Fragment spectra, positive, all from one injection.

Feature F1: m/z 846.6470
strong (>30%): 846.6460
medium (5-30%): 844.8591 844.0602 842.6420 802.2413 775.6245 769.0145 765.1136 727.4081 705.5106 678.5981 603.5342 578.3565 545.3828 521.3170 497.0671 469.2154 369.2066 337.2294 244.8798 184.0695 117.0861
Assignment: Unknown. Retention time: 11.5 min.

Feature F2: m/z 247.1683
strong (>30%): 124.0875
medium (5-30%): 245.1768 230.0605 218.1748 205.1381 201.0773 176.1463 176.1025 174.1049 163.9897 149.0938 148.0889 [C10H12O+•] 147.0944 145.0335 125.0925 123.0790 107.0585
weak (<5%): 231.1363 [C15H19O2+ (CH4 lost)] 208.1387 175.0998 160.1216 160.0711
Assignment: Ion formula C16H23O2+; adduct and structure open. Retention time: 12.3 min.

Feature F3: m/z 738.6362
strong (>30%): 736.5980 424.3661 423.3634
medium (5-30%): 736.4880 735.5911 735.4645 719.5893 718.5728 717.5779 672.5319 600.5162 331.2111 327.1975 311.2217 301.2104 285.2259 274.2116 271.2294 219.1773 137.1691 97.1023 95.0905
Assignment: Unknown. Retention time: 11.0 min.

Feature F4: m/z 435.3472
strong (>30%): 179.1066 [C11H15O2+] 161.0970 [C11H13O+] 133.1008 [C10H13+]
medium (5-30%): 417.3379 [C27H45O3+ (H2O lost)] 197.1173 [C11H17O3+] 180.1083 153.0539 [C8H9O3+] 135.1069 107.0874 105.0692 [C8H9+]
weak (<5%): 169.0460 161.1472 136.1196 134.1066 108.0791
Assignment: C27H47O4+; most likely C27H46O4 as [M+H]+. No structure assigned. Retention time: 8.8 min.
Possible structures for C27H46O4 [M+H]+ (probability): 3-O-palmitoylloliolide, CCCCCCCCCCCCCCCC(=O)OC1CC(C)(C)C2=CC(=O)OC2(C)C1 52% | other 48%

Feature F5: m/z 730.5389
strong (>30%): 591.5306 590.5227 589.5142 276.2709 [C19H34N+]
medium (5-30%): 592.5330 575.5031 [C37H67O4+] 437.3442 423.3639 327.2837 294.2804 [C19H36NO+] 282.2805 [C18H36NO+] 272.2606 [C16H34NO2+] 263.2410 163.1573 135.1159 [C10H15+] 133.1043 125.1329 [C9H17+] 123.1182 [C9H15+] 121.1007 [C9H13+] 111.1229 109.1015 [C8H13+] 95.0852 [C7H11+]
Assignment: Fragments are those of a phosphatidylethanolamine. Mass fits PE 35:2, C40H76NO8P, as [M+H]+. Retention time: 8.9 min.

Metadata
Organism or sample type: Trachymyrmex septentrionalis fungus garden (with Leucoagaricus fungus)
Instrument: maXis
Study design: Fungus gardens of the ant Trachymyrmex septentrionalis were collected from colonies at several sites and extracted with dichloromethane-methanol. The study is a survey of fungus garden chemistry by LC-MS/MS, with solvent blanks and standard mixes as controls.
Sample metadata: extract: dichloromethane-methanol 2:1; material: fungus garden; health: healthy; latitude and longitude as deposited: 34.68 N, 78.60 W; method: UPLC C18 reversed phase, maXis Q-TOF, ESI positive; setting: North Carolina (colony collection site)
Data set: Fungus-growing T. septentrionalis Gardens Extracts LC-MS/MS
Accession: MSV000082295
